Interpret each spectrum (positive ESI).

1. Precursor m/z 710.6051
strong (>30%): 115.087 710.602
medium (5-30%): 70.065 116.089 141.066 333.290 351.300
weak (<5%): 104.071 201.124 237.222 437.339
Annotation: Ion C41H80N3O6+, likely [M+H]+ of C41H79N3O6; structure open. Confidence 0.91. RT = 1364 s.
Fragment ions: 710.602 = precursor | 351.300 = C21H39N2O2+ | 333.290 = C21H37N2O+ | 201.124 = C9H17N2O3+ | 141.066 = C6H9N2O2+ | 115.087 = C5H11N2O+ | 70.065 = C4H8N+
Possible structures for C41H79N3O6 [M+H]+ (probability): CCCCCCCCCCCCCCCC(=O)OC(CCCCCCCCCCCCC)CC(=O)NC(CCCN)C(=O)NCCCC(=O)O (in silico) (0.11) | not listed (0.89)

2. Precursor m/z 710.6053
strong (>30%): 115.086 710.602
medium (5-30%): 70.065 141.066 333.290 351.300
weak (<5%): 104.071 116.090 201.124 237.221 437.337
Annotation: Ion C41H80N3O6+, likely [M+H]+ of C41H79N3O6; structure open. Confidence 0.90. RT = 1396 s.
Fragment ions: 710.602 = precursor | 351.300 = C21H39N2O2+ | 333.290 = C21H37N2O+ | 237.221 = C16H29O+ | 141.066 = C6H9N2O2+ | 115.086 = C5H11N2O+ | 104.071 = C4H10NO2+ | 70.065 = C4H8N+
Possible structures for C41H79N3O6 [M+H]+ (probability): CCCCCCCCCCCCCCCC(=O)OC(CCCCCCCCCCCCC)CC(=O)NC(CCCN)C(=O)NCCCC(=O)O (in silico) (0.11) | not listed (0.89)

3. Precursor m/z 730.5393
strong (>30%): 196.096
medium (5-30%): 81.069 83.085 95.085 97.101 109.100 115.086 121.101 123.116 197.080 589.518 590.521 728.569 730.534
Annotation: Ion C40H77NO8P+, likely [M+H]+ of C40H76NO8P; structure open. Confidence 0.97. RT = 1361 s.
Fragment ions: 730.534 = precursor | 589.518 = C38H69O4+ (C2H8NO4P lost) | 197.080 = C10H13O4+ | 196.096 = C10H14NO3+ | 123.116 = C9H15+ | 121.101 = C9H13+ | 109.100 = C8H13+ | 97.101 = C7H13+ | 95.085 = C7H11+ | 83.085 = C6H11+ | 81.069 = C6H9+

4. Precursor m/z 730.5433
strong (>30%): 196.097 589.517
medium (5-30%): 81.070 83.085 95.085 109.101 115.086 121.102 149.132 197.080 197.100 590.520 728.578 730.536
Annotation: PE 35:2, C40H76NO8P, [M+H]+; phosphatidylethanolamine by its class-specific fragments. Only the total of carbons and double bonds is known. RT = 1359 s.
Fragment ions: 730.536 = precursor | 589.517 = C38H69O4+ (C2H8NO4P lost) | 197.080 = C10H13O4+ | 196.097 = C10H14NO3+ | 149.132 = C11H17+ | 121.102 = C9H13+ | 109.101 = C8H13+ | 95.085 = C7H11+ | 83.085 = C6H11+ | 81.070 = C6H9+

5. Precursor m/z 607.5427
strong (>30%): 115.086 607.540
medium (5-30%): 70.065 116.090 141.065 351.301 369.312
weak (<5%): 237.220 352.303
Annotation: Composition C37H71N2O4+; not identified further. Another ion of the same compound would help confirm this. Confidence 0.95. RT = 1410 s.
Fragment ions: 607.540 = precursor | 369.312 = C21H41N2O3+ | 351.301 = C21H39N2O2+ | 141.065 = C6H9N2O2+ | 115.086 = C5H11N2O+ | 70.065 = C4H8N+

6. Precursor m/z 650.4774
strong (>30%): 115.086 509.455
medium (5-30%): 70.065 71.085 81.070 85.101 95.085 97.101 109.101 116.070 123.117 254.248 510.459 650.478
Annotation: Lipid: PE 29:0 (C34H68NO8P, [M+H]+). RT = 1374 s.
Fragment ions: 650.478 = precursor | 509.455 = C32H61O4+ (C2H8NO4P lost) | 254.248 = C16H32NO+ | 123.117 = C9H15+ | 116.070 = C5H10NO2+ | 109.101 = C8H13+ | 97.101 = C7H13+ | 95.085 = C7H11+ | 85.101 = C6H13+ | 81.070 = C6H9+ | 71.085 = C5H11+ | 70.065 = C4H8N+

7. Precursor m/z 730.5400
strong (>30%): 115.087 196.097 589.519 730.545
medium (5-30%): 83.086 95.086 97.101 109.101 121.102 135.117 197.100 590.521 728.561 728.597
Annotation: Fragments are those of a phosphatidylethanolamine. Mass fits PE 35:2, C40H76NO8P, as [M+H]+. Only the total of carbons and double bonds is known. RT = 1414 s.
Fragment ions: 730.545 = precursor | 589.519 = C38H69O4+ (C2H8NO4P lost) | 196.097 = C10H14NO3+ | 135.117 = C10H15+ | 121.102 = C9H13+ | 109.101 = C8H13+ | 97.101 = C7H13+ | 95.086 = C7H11+ | 83.086 = C6H11+

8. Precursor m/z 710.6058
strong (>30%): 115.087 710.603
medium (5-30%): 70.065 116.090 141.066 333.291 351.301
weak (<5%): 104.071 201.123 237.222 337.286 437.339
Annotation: Ion C41H80N3O6+, likely [M+H]+ of C41H79N3O6; structure open. Confidence 0.91. RT = 1379 s.
Fragment ions: 710.603 = precursor | 351.301 = C21H39N2O2+ | 333.291 = C21H37N2O+ | 237.222 = C16H29O+ | 141.066 = C6H9N2O2+ | 115.087 = C5H11N2O+ | 104.071 = C4H10NO2+ | 70.065 = C4H8N+
Possible structures for C41H79N3O6 [M+H]+ (probability): CCCCCCCCCCCCCCCC(=O)OC(CCCCCCCCCCCCC)CC(=O)NC(CCCN)C(=O)NCCCC(=O)O (in silico) (0.11) | not listed (0.89)

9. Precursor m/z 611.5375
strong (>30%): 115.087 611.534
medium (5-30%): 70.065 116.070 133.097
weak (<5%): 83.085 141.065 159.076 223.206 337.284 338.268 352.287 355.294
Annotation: Ion C36H71N2O5+, likely [M+H]+ of C36H70N2O5; structure open. Likely class: Carboxylic acids and derivatives. Confidence 1.00. RT = 1396 s.
Fragment ions: 611.534 = precursor | 355.294 = C20H39N2O3+ | 338.268 = C20H36NO3+ | 159.076 = C6H11N2O3+ | 133.097 = C5H13N2O2+ | 116.070 = C5H10NO2+ | 115.087 = C5H11N2O+ | 70.065 = C4H8N+
Possible structures for C36H70N2O5 [M+H]+ (probability): CCCCCCCCCCCCCCCC(=O)OC(CCCCCCC)CCCCCCC(=O)NC(CCCN)C(=O)O (0.09) | CCCCCCCCCCCCCCCC(=O)OC(CCCCCCCCCCCC)CC(=O)NC(CCCN)C(=O)O (in silico) (0.06) | not listed (0.85)

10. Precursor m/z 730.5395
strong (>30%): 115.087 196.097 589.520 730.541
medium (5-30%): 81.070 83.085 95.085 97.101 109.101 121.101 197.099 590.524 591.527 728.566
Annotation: [M+H]+ of PE 35:2, C40H76NO8P (rule-based lipid annotation). RT = 1416 s.
Fragment ions: 730.541 = precursor | 589.520 = C38H69O4+ (C2H8NO4P lost) | 196.097 = C10H14NO3+ | 121.101 = C9H13+ | 109.101 = C8H13+ | 97.101 = C7H13+ | 95.085 = C7H11+ | 83.085 = C6H11+ | 81.070 = C6H9+

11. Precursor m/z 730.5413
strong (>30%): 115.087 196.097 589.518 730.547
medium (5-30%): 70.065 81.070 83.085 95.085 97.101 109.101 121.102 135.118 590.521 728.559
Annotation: Fragments are those of a phosphatidylethanolamine. Mass fits PE 35:2, C40H76NO8P, as [M+H]+. Only the total of carbons and double bonds is known. RT = 1422 s.
Fragment ions: 589.518 = C38H69O4+ (C2H8NO4P lost) | 196.097 = C10H14NO3+ | 135.118 = C10H15+ | 121.102 = C9H13+ | 109.101 = C8H13+ | 97.101 = C7H13+ | 95.085 = C7H11+ | 83.085 = C6H11+ | 81.070 = C6H9+ | 70.065 = C4H8N+

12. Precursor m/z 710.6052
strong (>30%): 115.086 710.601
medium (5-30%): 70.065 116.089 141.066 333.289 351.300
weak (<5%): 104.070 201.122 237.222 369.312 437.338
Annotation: Ion C41H80N3O6+, likely [M+H]+ of C41H79N3O6; structure open. Confidence 0.91. RT = 1411 s.
Fragment ions: 710.601 = precursor | 437.338 = C25H45N2O4+ | 351.300 = C21H39N2O2+ | 333.289 = C21H37N2O+ | 237.222 = C16H29O+ | 141.066 = C6H9N2O2+ | 115.086 = C5H11N2O+ | 104.070 = C4H10NO2+ | 70.065 = C4H8N+
Possible structures for C41H79N3O6 [M+H]+ (probability): CCCCCCCCCCCCCCCC(=O)OC(CCCCCCCCCCCCC)CC(=O)NC(CCCN)C(=O)NCCCC(=O)O (in silico) (0.11) | not listed (0.89)

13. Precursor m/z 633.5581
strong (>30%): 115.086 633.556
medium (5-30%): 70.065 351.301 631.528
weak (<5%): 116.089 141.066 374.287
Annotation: Composition C39H73N2O4+; not identified further. Another ion of the same compound would help confirm this. Confidence 0.92. RT = 1409 s.
Fragment ions: 633.556 = precursor | 351.301 = C21H39N2O2+ | 141.066 = C6H9N2O2+ | 115.086 = C5H11N2O+ | 70.065 = C4H8N+

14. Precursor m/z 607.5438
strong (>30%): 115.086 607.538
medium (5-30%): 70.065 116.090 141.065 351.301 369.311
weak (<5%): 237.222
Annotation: Composition C37H71N2O4+; not identified further. Another ion of the same compound would help confirm this. Confidence 0.93. RT = 1407 s.
Fragment ions: 607.538 = precursor | 369.311 = C21H41N2O3+ | 351.301 = C21H39N2O2+ | 237.222 = C16H29O+ | 141.065 = C6H9N2O2+ | 115.086 = C5H11N2O+ | 70.065 = C4H8N+

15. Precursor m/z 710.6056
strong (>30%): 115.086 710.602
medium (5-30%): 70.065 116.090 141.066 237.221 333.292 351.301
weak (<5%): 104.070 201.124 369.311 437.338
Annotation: Ion C41H80N3O6+, likely [M+H]+ of C41H79N3O6; structure open. Confidence 0.91. RT = 1381 s.
Fragment ions: 710.602 = precursor | 351.301 = C21H39N2O2+ | 237.221 = C16H29O+ | 141.066 = C6H9N2O2+ | 115.086 = C5H11N2O+ | 70.065 = C4H8N+
Possible structures for C41H79N3O6 [M+H]+ (probability): CCCCCCCCCCCCCCCC(=O)OC(CCCCCCCCCCCCC)CC(=O)NC(CCCN)C(=O)NCCCC(=O)O (in silico) (0.11) | not listed (0.89)

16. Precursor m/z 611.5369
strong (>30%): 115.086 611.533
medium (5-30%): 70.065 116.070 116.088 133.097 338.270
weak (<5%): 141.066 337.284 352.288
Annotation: Ion C36H71N2O5+, likely [M+H]+ of C36H70N2O5; structure open. Likely class: Carboxylic acids and derivatives. Confidence 1.00. RT = 1383 s.
Fragment ions: 611.533 = precursor | 338.270 = C20H36NO3+ | 133.097 = C5H13N2O2+ | 116.070 = C5H10NO2+ | 115.086 = C5H11N2O+ | 70.065 = C4H8N+
Possible structures for C36H70N2O5 [M+H]+ (probability): CCCCCCCCCCCCCCCC(=O)OC(CCCCCCC)CCCCCCC(=O)NC(CCCN)C(=O)O (0.09) | CCCCCCCCCCCCCCCC(=O)OC(CCCCCCCCCCCC)CC(=O)NC(CCCN)C(=O)O (in silico) (0.06) | not listed (0.85)

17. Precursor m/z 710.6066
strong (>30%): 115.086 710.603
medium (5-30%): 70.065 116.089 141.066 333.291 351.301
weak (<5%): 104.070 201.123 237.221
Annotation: Composition C41H80N3O6+; not identified further. Confidence 0.91. RT = 1378 s.
Fragment ions: 710.603 = precursor | 351.301 = C21H39N2O2+ | 333.291 = C21H37N2O+ | 237.221 = C16H29O+ | 201.123 = C9H17N2O3+ | 141.066 = C6H9N2O2+ | 115.086 = C5H11N2O+ | 104.070 = C4H10NO2+ | 70.065 = C4H8N+

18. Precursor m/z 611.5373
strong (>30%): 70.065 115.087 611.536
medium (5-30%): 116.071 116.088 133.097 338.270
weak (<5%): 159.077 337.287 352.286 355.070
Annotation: Ion C36H71N2O5+, likely [M+H]+ of C36H70N2O5; structure open. Confidence 0.99. RT = 1368 s.
Fragment ions: 611.536 = precursor | 338.270 = C20H36NO3+ | 133.097 = C5H13N2O2+ | 116.071 = C5H10NO2+ | 115.087 = C5H11N2O+ | 70.065 = C4H8N+
Possible structures for C36H70N2O5 [M+H]+ (probability): CCCCCCCCCCCCCCCC(=O)OC(CCCCCCC)CCCCCCC(=O)NC(CCCN)C(=O)O (0.09) | CCCCCCCCCCCCCCCC(=O)OC(CCCCCCCCCCCC)CC(=O)NC(CCCN)C(=O)O (in silico) (0.06) | not listed (0.85)

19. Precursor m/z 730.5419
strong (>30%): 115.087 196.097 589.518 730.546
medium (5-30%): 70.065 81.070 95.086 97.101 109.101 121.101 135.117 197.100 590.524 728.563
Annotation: [M+H]+ of PE 35:2, C40H76NO8P (rule-based lipid annotation). Sum composition; the individual chains are not resolved. RT = 1415 s.
Fragment ions: 730.546 = precursor | 589.518 = C38H69O4+ (C2H8NO4P lost) | 196.097 = C10H14NO3+ | 135.117 = C10H15+ | 121.101 = C9H13+ | 109.101 = C8H13+ | 97.101 = C7H13+ | 95.086 = C7H11+ | 81.070 = C6H9+ | 70.065 = C4H8N+

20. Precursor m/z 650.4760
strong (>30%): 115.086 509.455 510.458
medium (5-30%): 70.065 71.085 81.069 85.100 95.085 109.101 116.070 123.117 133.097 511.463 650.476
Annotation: PE 29:0, C34H68NO8P, [M+H]+; phosphatidylethanolamine by its class-specific fragments. RT = 1360 s.
Fragment ions: 650.476 = precursor | 509.455 = C32H61O4+ (C2H8NO4P lost) | 123.117 = C9H15+ | 116.070 = C5H10NO2+ | 109.101 = C8H13+ | 95.085 = C7H11+ | 85.100 = C6H13+ | 81.069 = C6H9+ | 71.085 = C5H11+ | 70.065 = C4H8N+

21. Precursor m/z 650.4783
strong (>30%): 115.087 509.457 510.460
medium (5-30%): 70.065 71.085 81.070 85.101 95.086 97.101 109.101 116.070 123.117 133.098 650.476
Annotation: [M+H]+ of PE 29:0, C34H68NO8P (rule-based lipid annotation). Only the total of carbons and double bonds is known. RT = 1372 s.
Fragment ions: 650.476 = precursor | 509.457 = C32H61O4+ (C2H8NO4P lost) | 123.117 = C9H15+ | 116.070 = C5H10NO2+ | 109.101 = C8H13+ | 97.101 = C7H13+ | 95.086 = C7H11+ | 85.101 = C6H13+ | 81.070 = C6H9+ | 71.085 = C5H11+ | 70.065 = C4H8N+

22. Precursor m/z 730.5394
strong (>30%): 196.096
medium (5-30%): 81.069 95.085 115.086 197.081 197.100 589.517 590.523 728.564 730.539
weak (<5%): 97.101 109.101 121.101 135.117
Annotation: Ion C40H77NO8P+, likely [M+H]+ of C40H76NO8P; structure open. Confidence 0.94. RT = 1355 s.
Fragment ions: 730.539 = precursor | 589.517 = C38H69O4+ (C2H8NO4P lost) | 197.081 = C10H13O4+ | 196.096 = C10H14NO3+ | 135.117 = C10H15+ | 121.101 = C9H13+ | 109.101 = C8H13+ | 97.101 = C7H13+ | 95.085 = C7H11+ | 81.069 = C6H9+

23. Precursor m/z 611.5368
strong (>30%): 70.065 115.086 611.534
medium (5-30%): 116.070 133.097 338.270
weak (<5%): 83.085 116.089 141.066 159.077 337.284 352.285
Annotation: Ion C36H71N2O5+, likely [M+H]+ of C36H70N2O5; structure open. Confidence 1.00. RT = 1365 s.
Fragment ions: 611.534 = precursor | 338.270 = C20H36NO3+ | 159.077 = C6H11N2O3+ | 133.097 = C5H13N2O2+ | 116.070 = C5H10NO2+ | 115.086 = C5H11N2O+ | 70.065 = C4H8N+
Possible structures for C36H70N2O5 [M+H]+ (probability): CCCCCCCCCCCCCCCC(=O)OC(CCCCCCC)CCCCCCC(=O)NC(CCCN)C(=O)O (0.09) | CCCCCCCCCCCCCCCC(=O)OC(CCCCCCCCCCCC)CC(=O)NC(CCCN)C(=O)O (in silico) (0.06) | not listed (0.85)

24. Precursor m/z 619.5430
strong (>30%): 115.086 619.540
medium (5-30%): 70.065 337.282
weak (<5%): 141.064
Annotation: Composition C38H71N2O4+; not identified further. Another ion of the same compound would help confirm this. Confidence 0.94. RT = 1357 s.
Fragment ions: 619.540 = precursor | 115.086 = C5H11N2O+ | 70.065 = C4H8N+

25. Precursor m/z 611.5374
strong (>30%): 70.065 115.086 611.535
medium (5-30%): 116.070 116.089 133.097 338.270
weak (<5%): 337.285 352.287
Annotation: Ion C36H71N2O5+, likely [M+H]+ of C36H70N2O5; structure open. Confidence 1.00. RT = 1381 s.
Fragment ions: 611.535 = precursor | 338.270 = C20H36NO3+ | 133.097 = C5H13N2O2+ | 116.070 = C5H10NO2+ | 115.086 = C5H11N2O+ | 70.065 = C4H8N+
Possible structures for C36H70N2O5 [M+H]+ (probability): CCCCCCCCCCCCCCCC(=O)OC(CCCCCCC)CCCCCCC(=O)NC(CCCN)C(=O)O (0.09) | CCCCCCCCCCCCCCCC(=O)OC(CCCCCCCCCCCC)CC(=O)NC(CCCN)C(=O)O (in silico) (0.06) | not listed (0.85)

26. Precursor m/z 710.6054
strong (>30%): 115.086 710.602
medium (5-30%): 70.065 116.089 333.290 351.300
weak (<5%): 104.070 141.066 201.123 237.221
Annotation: Composition C41H80N3O6+; not identified further. Confidence 0.91. RT = 1365 s.
Fragment ions: 710.602 = precursor | 351.300 = C21H39N2O2+ | 333.290 = C21H37N2O+ | 201.123 = C9H17N2O3+ | 141.066 = C6H9N2O2+ | 115.086 = C5H11N2O+ | 104.070 = C4H10NO2+ | 70.065 = C4H8N+

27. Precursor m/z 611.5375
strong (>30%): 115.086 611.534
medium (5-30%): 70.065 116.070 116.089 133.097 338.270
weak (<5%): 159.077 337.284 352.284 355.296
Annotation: Ion C36H71N2O5+, likely [M+H]+ of C36H70N2O5; structure open. Confidence 1.00. RT = 1367 s.
Fragment ions: 611.534 = precursor | 352.284 = C21H38NO3+ | 338.270 = C20H36NO3+ | 133.097 = C5H13N2O2+ | 116.070 = C5H10NO2+ | 115.086 = C5H11N2O+ | 70.065 = C4H8N+
Possible structures for C36H70N2O5 [M+H]+ (probability): CCCCCCCCCCCCCCCC(=O)OC(CCCCCCC)CCCCCCC(=O)NC(CCCN)C(=O)O (0.09) | CCCCCCCCCCCCCCCC(=O)OC(CCCCCCCCCCCC)CC(=O)NC(CCCN)C(=O)O (in silico) (0.06) | not listed (0.85)

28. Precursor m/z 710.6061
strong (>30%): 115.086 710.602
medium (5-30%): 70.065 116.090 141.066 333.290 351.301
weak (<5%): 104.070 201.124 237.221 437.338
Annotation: Ion C41H80N3O6+, likely [M+H]+ of C41H79N3O6; structure open. Confidence 0.91. RT = 1408 s.
Fragment ions: 710.602 = precursor | 351.301 = C21H39N2O2+ | 333.290 = C21H37N2O+ | 237.221 = C16H29O+ | 201.124 = C9H17N2O3+ | 141.066 = C6H9N2O2+ | 115.086 = C5H11N2O+ | 104.070 = C4H10NO2+ | 70.065 = C4H8N+
Possible structures for C41H79N3O6 [M+H]+ (probability): CCCCCCCCCCCCCCCC(=O)OC(CCCCCCCCCCCCC)CC(=O)NC(CCCN)C(=O)NCCCC(=O)O (in silico) (0.11) | not listed (0.89)

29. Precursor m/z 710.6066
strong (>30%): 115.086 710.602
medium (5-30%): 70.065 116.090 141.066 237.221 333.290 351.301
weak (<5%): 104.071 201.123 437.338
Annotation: Ion C41H80N3O6+, likely [M+H]+ of C41H79N3O6; structure open. Confidence 0.91. RT = 1410 s.
Fragment ions: 710.602 = precursor | 351.301 = C21H39N2O2+ | 333.290 = C21H37N2O+ | 237.221 = C16H29O+ | 141.066 = C6H9N2O2+ | 115.086 = C5H11N2O+ | 104.071 = C4H10NO2+ | 70.065 = C4H8N+
Possible structures for C41H79N3O6 [M+H]+ (probability): CCCCCCCCCCCCCCCC(=O)OC(CCCCCCCCCCCCC)CC(=O)NC(CCCN)C(=O)NCCCC(=O)O (in silico) (0.11) | not listed (0.89)

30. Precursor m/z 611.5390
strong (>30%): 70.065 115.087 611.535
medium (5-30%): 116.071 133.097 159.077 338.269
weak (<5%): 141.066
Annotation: Ion C36H71N2O5+, likely [M+H]+ of C36H70N2O5; structure open. Likely class: Carboxylic acids and derivatives. Confidence 0.99. RT = 1399 s.
Fragment ions: 611.535 = precursor | 338.269 = C20H36NO3+ | 159.077 = C6H11N2O3+ | 133.097 = C5H13N2O2+ | 116.071 = C5H10NO2+ | 115.087 = C5H11N2O+ | 70.065 = C4H8N+
Possible structures for C36H70N2O5 [M+H]+ (probability): CCCCCCCCCCCCCCCC(=O)OC(CCCCCCC)CCCCCCC(=O)NC(CCCN)C(=O)O (0.09) | CCCCCCCCCCCCCCCC(=O)OC(CCCCCCCCCCCC)CC(=O)NC(CCCN)C(=O)O (in silico) (0.06) | not listed (0.85)

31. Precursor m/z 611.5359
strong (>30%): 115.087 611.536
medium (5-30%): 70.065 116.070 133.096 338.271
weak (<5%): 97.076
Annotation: Ion C36H71N2O5+, likely [M+H]+ of C36H70N2O5; structure open. Likely class: Carboxylic acids and derivatives. Confidence 0.99. RT = 1397 s.
Fragment ions: 611.536 = precursor | 133.096 = C5H13N2O2+ | 116.070 = C5H10NO2+ | 115.087 = C5H11N2O+ | 70.065 = C4H8N+
Possible structures for C36H70N2O5 [M+H]+ (probability): CCCCCCCCCCCCCCCC(=O)OC(CCCCCCC)CCCCCCC(=O)NC(CCCN)C(=O)O (0.09) | CCCCCCCCCCCCCCCC(=O)OC(CCCCCCCCCCCC)CC(=O)NC(CCCN)C(=O)O (in silico) (0.06) | not listed (0.85)

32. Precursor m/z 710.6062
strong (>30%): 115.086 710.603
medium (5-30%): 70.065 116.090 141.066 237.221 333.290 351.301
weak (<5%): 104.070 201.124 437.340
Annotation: Ion C41H80N3O6+, likely [M+H]+ of C41H79N3O6; structure open. Confidence 0.90. RT = 1394 s.
Fragment ions: 710.603 = precursor | 437.340 = C25H45N2O4+ | 351.301 = C21H39N2O2+ | 333.290 = C21H37N2O+ | 237.221 = C16H29O+ | 141.066 = C6H9N2O2+ | 115.086 = C5H11N2O+ | 104.070 = C4H10NO2+ | 70.065 = C4H8N+
Possible structures for C41H79N3O6 [M+H]+ (probability): CCCCCCCCCCCCCCCC(=O)OC(CCCCCCCCCCCCC)CC(=O)NC(CCCN)C(=O)NCCCC(=O)O (in silico) (0.11) | not listed (0.89)

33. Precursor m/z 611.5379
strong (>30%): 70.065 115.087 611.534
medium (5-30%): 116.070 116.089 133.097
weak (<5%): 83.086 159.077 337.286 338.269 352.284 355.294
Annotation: Ion C36H71N2O5+, likely [M+H]+ of C36H70N2O5; structure open. Confidence 1.00. RT = 1382 s.
Fragment ions: 611.534 = precursor | 338.269 = C20H36NO3+ | 133.097 = C5H13N2O2+ | 116.070 = C5H10NO2+ | 115.087 = C5H11N2O+ | 70.065 = C4H8N+
Possible structures for C36H70N2O5 [M+H]+ (probability): CCCCCCCCCCCCCCCC(=O)OC(CCCCCCC)CCCCCCC(=O)NC(CCCN)C(=O)O (0.09) | CCCCCCCCCCCCCCCC(=O)OC(CCCCCCCCCCCC)CC(=O)NC(CCCN)C(=O)O (in silico) (0.06) | not listed (0.85)

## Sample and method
Organism or sample type: Vibrio coralliilyticus
Instrument: impact II
Preparation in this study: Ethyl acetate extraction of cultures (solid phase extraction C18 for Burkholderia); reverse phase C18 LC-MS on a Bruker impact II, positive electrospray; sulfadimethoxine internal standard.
Material: bacterial culture from coral isolate
Extract: fresh (wet) material
Keywords: microbeMAAST, Burkholderia, Virbrio
Repository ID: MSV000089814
